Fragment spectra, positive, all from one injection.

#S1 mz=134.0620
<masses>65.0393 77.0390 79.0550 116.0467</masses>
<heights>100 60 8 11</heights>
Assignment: Ion formula C8H8NO+; adduct and structure open. May be an in-source fragment. RT = 73 s.
Assigned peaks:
- 79.0550 = C6H7+ (C2HNO lost)
- 77.0390 = C6H5+ (C2H3NO lost)
- 65.0393 = C5H5+ (C3H3NO lost)

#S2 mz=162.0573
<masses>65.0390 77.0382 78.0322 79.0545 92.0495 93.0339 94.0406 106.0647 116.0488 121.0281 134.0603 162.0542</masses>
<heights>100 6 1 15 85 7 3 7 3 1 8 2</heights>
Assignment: Ion formula C9H8NO2+; adduct and structure open. RT = 79 s.
Possible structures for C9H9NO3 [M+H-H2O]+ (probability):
- 3-acetamidobenzoic acid, CC(=O)Nc1cccc(C(=O)O)c1: 24%
- 4-Acetamidobenzoic acid, CC(=O)Nc1ccc(C(=O)O)cc1: 6%
- not listed: 70%
Assigned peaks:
- 162.0542 = C9H8NO2+ precursor
- 134.0603 = C8H8NO+ (CO lost)
- 106.0647 = C7H8N+ (C2O2 lost)
- 93.0339 = C6H5O+ (C3H3NO lost)
- 92.0495 = C6H6N+ (C3H2O2 lost)
- 79.0545 = C6H7+ (C3HNO2 lost)
- 77.0382 = C6H5+ (C3H3NO2 lost)
- 65.0390 = C5H5+ (C4H3NO2 lost)

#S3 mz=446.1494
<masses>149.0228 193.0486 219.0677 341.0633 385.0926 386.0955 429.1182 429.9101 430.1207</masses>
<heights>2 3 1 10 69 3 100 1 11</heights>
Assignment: C22H24NO9+; most likely C22H20O9 as [M+NH4]+. No structure assigned. Likely class: Carboxylic acids and derivatives. RT = 139 s.
Possible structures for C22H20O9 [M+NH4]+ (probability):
- O=C1OCCOCCOC(=O)c2ccc(cc2)C(=O)OCCOC(=O)c2ccc1cc2: 44%
- O=C1OCCOCCOC(=O)c2cccc(c2)C(=O)OCCOC(=O)c2cccc1c2: 25%
- not listed: 31%
Assigned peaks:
- 429.1182 = C22H21O9+ (NH3 lost)
- 385.0926 = C20H17O8+ (C2H7NO lost)
- 341.0633 = C18H13O7+

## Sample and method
Instrument: 6560 Q-TOF LC/MS
Study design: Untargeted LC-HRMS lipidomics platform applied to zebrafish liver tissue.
Run type: pooled QC
Data set: Lipidomics of zebrafish liver tissues
